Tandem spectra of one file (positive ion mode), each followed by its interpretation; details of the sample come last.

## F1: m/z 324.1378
69.045 : 9 <C3H5N2+>
70.065 : 13 <C4H8N+>
74.006 : 4
79.054 : 8 <C6H7+>
87.026 : 11 <C4H7S+>
91.069 : 4
94.065 : 4 <C6H8N+>
100.039 : 15 <C4H6NO2+>
105.070 : 6 <C8H9+>
106.065 : 100 <C7H8N+>
114.037 : 20 <C5H8NS+>
115.021 : 4
116.071 : 5 <C5H10NO2+>
128.053 : 31 <C6H10NS+>
130.067 : 4
132.081 : 10 <C9H10N+>
134.060 : 11 <C8H8NO+>
135.924 : 4
147.092 : 19 <C9H11N2+>
148.075 : 4
151.087 : 13 <C8H11N2O+>
160.042 : 42 <C6H10NO2S+>
174.058 : 38 <C7H12NO2S+>
175.087 : 30 <C10H11N2O+>
189.069 : 22 <C7H13N2O2S+>
191.085 : 9 <C7H15N2O2S+>
216.083 : 9 <C13H14NS+>
250.088 : 5
261.105 : 6 <C14H17N2OS+>
262.089 : 5 <C14H16NO2S+>
278.131 : 4 <C14H20N3OS+>
279.116 : 12 <C14H19N2O2S+>
289.101 : 4 <C15H17N2O2S+>
292.132 : 4
307.110 : 50 <C15H19N2O3S+>
324.137 : 97 <C15H22N3O3S+ (precursor)>
ID: Composition C15H22N3O3S+; not identified further. Class: Carboxylic acids and derivatives. Eluted at 208 s.

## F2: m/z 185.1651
58.943 : 3
69.070 : 9 <C5H9+>
72.081 : 64 <C4H10N+>
86.096 : 100 <C5H12N+>
98.060 : 2
114.956 : 3
115.964 : 4
116.972 : 28
117.980 : 34
132.967 : 3
135.991 : 2
161.970 : 5
179.980 : 2
185.165 : 18 <C10H21N2O+ (precursor)>
ID: Composition C10H21N2O+; not identified further. Class: Carboxylic acids and derivatives. Eluted at 215 s.

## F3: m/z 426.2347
63.067 : 4
70.065 : 100 <C4H8N+>
84.081 : 9 <C5H10N+>
127.087 : 58 <C6H11N2O+>
155.081 : 37 <C7H11N2O2+>
194.840 : 4
215.845 : 5
252.134 : 9 <C12H18N3O3+>
355.265 : 5
373.274 : 8
426.234 : 6 <C19H32N5O6+ (precursor)>
ID: Likely formula C19H31N5O6 ([M+H]+, ion C19H32N5O6+). Class: Polypeptides. Eluted at 192 s.
Candidates for C19H31N5O6 [M+H]+, with the chance of each: CC(C)C(NC(=O)C1CCCN1C(=O)C1CCCN1C(=O)CN)C(=O)NCC(=O)O (in silico) (17%) | CC(C)C(NC(=O)C1CCCN1C(=O)CNC(=O)C1CCCN1C(=O)CN)C(=O)O (in silico) (7%) | not listed (76%)

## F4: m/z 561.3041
70.065 : 100 <C4H8N+>
72.081 : 4 <C4H10N+>
84.044 : 4
84.081 : 9 <C5H10N+>
86.096 : 5 <C5H12N+>
98.060 : 11 <C5H8NO+>
110.071 : 5 <C5H8N3+>
116.071 : 6 <C5H10NO2+>
126.055 : 10 <C6H8NO2+>
127.087 : 28 <C6H11N2O+>
129.102 : 7
139.087 : 3
155.081 : 27 <C7H11N2O2+>
195.112 : 7 <C10H15N2O2+>
213.123 : 21 <C10H17N2O3+>
227.967 : 4
252.134 : 12 <C12H18N3O3+>
310.176 : 10 <C15H24N3O4+>
349.186 : 7 <C17H25N4O4+>
407.228 : 34 <C20H31N4O5+>
561.307 : 15 <C27H41N6O7+ (precursor)>
ID: Likely formula C27H40N6O7 ([M+H]+, ion C27H41N6O7+). Class: Polypeptides. Eluted at 200 s.
Candidates for C27H40N6O7 [M+H]+, with the chance of each: NCC(=O)N1CCCC1C(=O)N1CCCC1C(=O)N1CCCC1C(=O)N1CCCC1C(=O)N1CCCC1C(=O)O (47%) | O=C(NCC(=O)N1CCCC1C(=O)N1CCCC1C(=O)N1CCCC1C(=O)N1CCCC1C(=O)O)C1CCCN1 (in silico) (3%) | not listed (50%)

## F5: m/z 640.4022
70.065 : 79 <C4H8N+>
72.081 : 9 <C4H10N+>
84.081 : 62 <C5H10N+>
86.096 : 9 <C5H12N+>
94.099 : 3
101.107 : 3
120.997 : 3
129.102 : 100
146.117 : 6 <C7H16NO2+>
147.077 : 3
169.133 : 30 <C9H17N2O+>
186.124 : 48 <C8H16N3O2+>
197.129 : 17 <C10H17N2O2+>
214.239 : 3
281.160 : 7
299.171 : 9
342.236 : 19 <C15H30N6O3+•>
484.229 : 3
495.291 : 8 <C23H39N6O6+>
640.402 : 45 <C30H54N7O8+ (precursor)>
ID: Likely formula C30H53N7O8 ([M+H]+, ion C30H54N7O8+). Class: Polypeptides. Eluted at 267 s.

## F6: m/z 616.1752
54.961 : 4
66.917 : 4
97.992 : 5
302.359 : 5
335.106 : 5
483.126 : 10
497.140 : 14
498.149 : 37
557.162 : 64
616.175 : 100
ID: Not annotated. Eluted at 380 s.

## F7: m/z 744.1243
55.054 : 19 <C4H7+>
56.050 : 31 <C3H6N+>
61.011 : 11 <C2H5S+>
69.070 : 5 <C5H9+>
70.065 : 99 <C4H8N+>
71.069 : 4
72.081 : 74 <C4H10N+>
73.084 : 3
74.060 : 4
83.060 : 6 <C4H7N2+>
84.044 : 45 <C4H6NO+>
84.081 : 100 <C5H10N+>
85.084 : 5
86.096 : 71 <C5H12N+>
87.055 : 4
88.039 : 6 <C3H6NO2+>
91.067 : 4
101.071 : 8 <C4H9N2O+>
102.055 : 10 <C4H8NO2+>
103.054 : 7 <C8H7+>
104.053 : 12 <C4H10NS+>
110.071 : 37 <C5H8N3+>
112.087 : 4
115.087 : 3
119.049 : 6 <C8H7O+>
120.081 : 51
121.084 : 4
129.102 : 65
130.106 : 4
136.076 : 29 <C8H10NO+>
153.102 : 6 <C8H13N2O+>
169.134 : 4
186.123 : 4
201.123 : 4 <C9H17N2O3+>
217.137 : 4 <C10H21N2OS+>
235.119 : 5
ID: Formula C21H33N3O24S ([M+H]+), rings plus double bonds: 7. No structure assigned. Eluted at 297 s.

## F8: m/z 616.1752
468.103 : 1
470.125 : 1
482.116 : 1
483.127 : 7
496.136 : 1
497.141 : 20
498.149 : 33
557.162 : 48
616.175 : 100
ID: Unknown. Eluted at 373 s.

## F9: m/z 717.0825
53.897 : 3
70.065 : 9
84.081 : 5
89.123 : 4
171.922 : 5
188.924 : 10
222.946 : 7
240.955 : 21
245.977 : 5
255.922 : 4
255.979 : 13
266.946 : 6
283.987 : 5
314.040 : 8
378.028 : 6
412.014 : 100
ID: Unknown. Eluted at 179 s.

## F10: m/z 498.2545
70.065 : 100 <C4H8N+>
84.044 : 5 <C4H6NO+>
84.081 : 19 <C5H10N+>
86.060 : 5 <C4H8NO+>
86.096 : 11 <C5H12N+>
98.060 : 6 <C5H8NO+>
102.055 : 6 <C4H8NO2+>
114.055 : 4 <C5H8NO2+>
126.055 : 4
127.086 : 41 <C6H11N2O+>
129.102 : 11
136.062 : 2
155.081 : 31 <C7H11N2O2+>
183.149 : 3
195.112 : 4
211.144 : 3
252.134 : 8 <C12H18N3O3+>
304.133 : 5 <C20H18NO2+>
337.223 : 5 <C17H29N4O3+>
344.181 : 7 <C15H26N3O6+>
365.216 : 7 <C17H33O8+>
401.186 : 5
ID: Likely formula C22H35N5O8 ([M+H]+, ion C22H36N5O8+). Class: Polypeptides. Eluted at 209 s.
Candidates for C22H35N5O8 [M+H]+, with the chance of each: CCC(C)C(NC(=O)C1CCCN1C(=O)C1CCCN1C(=O)CN)C(=O)NC(CC(=O)O)C(=O)O (in silico) (21%) | not listed (79%)

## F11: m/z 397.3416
55.054 : 3
67.054 : 3
69.070 : 3
70.065 : 76 <C4H8N+>
71.049 : 3
74.937 : 2
81.070 : 5 <C6H9+>
83.086 : 2
95.085 : 2
97.076 : 3
115.087 : 100 <C5H11N2O+>
115.964 : 5
116.071 : 17 <C5H10NO2+>
133.097 : 3
133.975 : 3
361.320 : 3
379.331 : 14 <C23H43N2O2+>
380.315 : 5 <C23H42NO3+>
397.342 : 21 <C23H45N2O3+ (precursor)>
ID: Likely formula C23H44N2O3 ([M+H]+, ion C23H45N2O3+). Class: Carboxylic acids and derivatives. Eluted at 413 s.

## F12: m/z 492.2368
55.018 : 33 <C3H3O+>
57.070 : 68 <C4H9+>
58.995 : 5 <C2H3S+>
69.070 : 45 <C5H9+>
71.085 : 85 <C5H11+>
74.006 : 7 <C2H4NS+>
76.021 : 10 <C2H6NS+>
83.060 : 9 <C4H7N2+>
84.044 : 36 <C4H6NO+>
85.011 : 38 <C4H5S+>
86.990 : 6 <C3H3OS+>
87.026 : 7 <C4H7S+>
88.022 : 8 <C3H6NS+>
102.037 : 9 <C4H8NS+>
105.000 : 86 <C3H5O2S+>
111.117 : 21 <C8H15+>
113.005 : 30 <C5H5OS+>
113.132 : 15 <C8H17+>
116.016 : 42 <C4H6NOS+>
129.066 : 21 <C5H9N2O2+>
130.032 : 52 <C5H8NOS+>
130.049 : 13 <C5H8NO3+>
131.016 : 8 <C5H7O2S+>
144.011 : 37 <C5H6NO2S+>
148.042 : 39 <C5H10NO2S+>
158.027 : 7 <C6H8NO2S+>
216.032 : 41 <C8H10NO4S+>
217.125 : 11 <C11H21O2S+>
233.059 : 7
234.043 : 83 <C8H12NO5S+>
251.069 : 9
260.167 : 41 <C13H26NO2S+>
346.168 : 22 <C16H28NO5S+>
363.194 : 100 <C16H31N2O5S+>
417.204 : 51 <C19H33N2O6S+>
492.237 : 15 <C21H38N3O8S+ (precursor)>
ID: Likely formula C21H37N3O8S ([M+H]+, ion C21H38N3O8S+). Class: Carboxylic acids and derivatives. Eluted at 331 s.
Candidates for C21H37N3O8S [M+H]+, with the chance of each: CCCCC(CC)COC(=O)CCSCC(NC(=O)CCC(N)C(=O)O)C(=O)NCC(=O)O (in silico) (13%) | CCCCCCCCOC(=O)CCSCC(NC(=O)CCC(N)C(=O)O)C(=O)NCC(=O)O (in silico) (4%) | not listed (83%)

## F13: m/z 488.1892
56.050 : 6 <C3H6N+>
70.065 : 63 <C4H8N+>
72.081 : 16 <C4H10N+>
84.044 : 7 <C4H6NO+>
84.081 : 39 <C5H10N+>
86.096 : 53 <C5H12N+>
87.100 : 6
96.106 : 6
108.905 : 7
115.087 : 7 <C5H11N2O+>
120.044 : 14 <C7H6NO+>
129.102 : 62
166.072 : 27 <C6H8N5O+>
180.088 : 16 <C7H10N5O+>
218.149 : 8 <C9H20N3O3+>
222.098 : 62 <C9H12N5O2+>
242.183 : 7
285.117 : 6
299.126 : 12 <C14H15N6O2+>
317.136 : 7 <C14H17N6O3+>
341.135 : 100
428.712 : 7
473.689 : 7
478.846 : 9
ID: Likely formula C21H25N7O7 ([M+H]+, ion C21H26N7O7+). Eluted at 195 s.
Candidates for C21H25N7O7 [M+H]+, with the chance of each: CC(=O)N1c2c(nc(N)[nH]c2=O)NCC1CNc1ccc(C(=O)NC(CCC(=O)O)C(=O)O)cc1 (45%) | Nc1nc2c(c(=O)[nH]1)N(C=O)C(CCNc1ccc(C(=O)NC(CCC(=O)O)C(=O)O)cc1)CN2 (8%) | CC(=O)Nc1nc2c(c(=O)[nH]1)NC(CNc1ccc(C(=O)NC(CCC(=O)O)C(=O)O)cc1)CN2 (in silico) (5%) | not listed (42%)

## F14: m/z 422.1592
55.018 : 24 <C3H3O+>
56.050 : 3
58.995 : 6 <C2H3S+>
69.070 : 24 <C5H9+>
70.065 : 22 <C4H8N+>
72.081 : 4 <C4H10N+>
74.006 : 5 <C2H4NS+>
76.022 : 5 <C2H6NS+>
76.039 : 3
84.044 : 26 <C4H6NO+>
86.096 : 3
86.990 : 5 <C3H3OS+>
97.065 : 100 <C6H9O+>
115.075 : 7 <C6H11O2+>
116.016 : 26 <C4H6NOS+>
124.891 : 2
127.058 : 8 <C7H11S+>
127.086 : 4 <C6H11N2O+>
129.066 : 6 <C5H9N2O2+>
129.102 : 3
130.050 : 4
140.894 : 2
144.011 : 16 <C5H6NO2S+>
155.052 : 3
162.022 : 32 <C5H8NO3S+>
172.079 : 15 <C8H14NOS+>
190.089 : 28 <C8H16NO2S+>
200.072 : 4
200.983 : 3
258.079 : 27 <C11H16NO4S+>
276.089 : 29 <C11H18NO5S+>
293.116 : 36 <C11H21N2O5S+>
315.047 : 3
347.126 : 14 <C14H23N2O6S+>
422.159 : 7 <C16H28N3O8S+ (precursor)>
ID: Likely formula C16H27N3O8S ([M+H]+, ion C16H28N3O8S+). Class: Carboxylic acids and derivatives. Eluted at 220 s.
Candidates for C16H27N3O8S [M+H]+, with the chance of each: CCCC(CC(=O)O)SCC(NC(=O)CCC(N)C(=O)O)C(=O)NCC(=O)O (in silico) (11%) | CCC(O)C(CC=O)SCC(NC(=O)CCC(N)C(=O)O)C(=O)NCC(=O)O (in silico) (3%) | not listed (86%)

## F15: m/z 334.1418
56.050 : 19 <C3H6N+>
61.011 : 16 <C2H5S+>
70.065 : 5 <C4H8N+>
84.044 : 96 <C4H6NO+>
98.060 : 7 <C5H8NO+>
101.071 : 9 <C4H9N2O+>
104.053 : 35 <C4H10NS+>
116.071 : 6 <C5H10NO2+>
118.065 : 6 <C8H8N+>
122.848 : 2
130.050 : 4
132.081 : 3
144.065 : 100 <C6H10NO3+>
146.060 : 38 <C9H8NO+>
159.092 : 5 <C10H11N2+>
161.092 : 90 <C6H13N2O3+>
174.058 : 7 <C7H12NO2S+>
188.070 : 55 <C11H10NO2+>
205.097 : 16 <C11H13N2O2+>
225.102 : 4
317.112 : 3
334.140 : 7 <C13H24N3O5S+ (precursor)>
ID: Likely formula C13H23N3O5S ([M+H]+, ion C13H24N3O5S+). Class: Carboxylic acids and derivatives. Eluted at 218 s.
Candidates for C13H23N3O5S [M+H]+, with the chance of each: COC(=O)C(CCC(N)=O)NC(=O)C(CCSC)NC(C)=O (in silico) (22%) | not listed (78%)

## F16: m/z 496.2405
53.982 : 2
60.955 : 2
70.065 : 100 <C4H8N+>
72.081 : 5 <C4H10N+>
84.044 : 4
84.081 : 8 <C5H10N+>
89.882 : 2
98.985 : 2
99.954 : 2
110.071 : 4
116.070 : 2
127.087 : 46 <C6H11N2O+>
129.102 : 4
136.062 : 4
155.081 : 28 <C7H11N2O2+>
199.108 : 3
227.103 : 8 <C10H15N2O4+>
252.135 : 7 <C12H18N3O3+>
272.735 : 3
278.149 : 3
342.166 : 5 <C15H24N3O6+>
353.181 : 4 <C16H25N4O5+>
381.177 : 26 <C17H25N4O6+>
496.239 : 7 <C22H34N5O8+ (precursor)>
ID: Likely formula C22H33N5O8 ([M+H]+, ion C22H34N5O8+). Class: Polypeptides. Eluted at 197 s.
Candidates for C22H33N5O8 [M+H]+, with the chance of each: NCC(=O)N1CCCC1C(=O)N1CCCC1C(=O)NC(CCC(=O)O)C(=O)N1CCCC1C(=O)O (in silico) (20%) | not listed (80%)

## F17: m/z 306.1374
60.086 : 5
63.065 : 6
67.054 : 10 <C5H7+>
81.070 : 32 <C6H9+>
91.063 : 12
93.070 : 11 <C7H9+>
95.085 : 67 <C7H11+>
99.044 : 8 <C5H7O2+>
109.101 : 10 <C8H13+>
120.995 : 39 <C3H5O3S+>
123.117 : 41 <C9H15+>
125.096 : 5 <C8H13O+>
138.022 : 100 <C3H8NO3S+>
151.112 : 30 <C10H15O+>
169.122 : 21 <C10H17O2+>
ID: Composition C13H24NO5S+; not identified further. Eluted at 234 s.

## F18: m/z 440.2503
70.065 : 100 <C4H8N+>
73.016 : 3
79.021 : 3
116.069 : 3
127.086 : 50 <C6H11N2O+>
155.081 : 42 <C7H11N2O2+>
252.133 : 4
286.175 : 10 <C13H24N3O4+>
440.248 : 19 <C20H34N5O6+ (precursor)>
ID: Likely formula C20H33N5O6 ([M+H]+, ion C20H34N5O6+). Class: Polypeptides. Eluted at 225 s.
Candidates for C20H33N5O6 [M+H]+, with the chance of each: CCC(C)C(NC(=O)C1CCCN1C(=O)C1CCCN1C(=O)CN)C(=O)NCC(=O)O (in silico) (8%) | CC(C)CC(NC(=O)C1CCCN1C(=O)C1CCCN1C(=O)CN)C(=O)NCC(=O)O (in silico) (4%) | not listed (88%)

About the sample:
Source: Mus musculus
Acquired on: Q Exactive
Material: liver
Extract: 70% methanol
Data set: BAAT knockout mouse metabolome
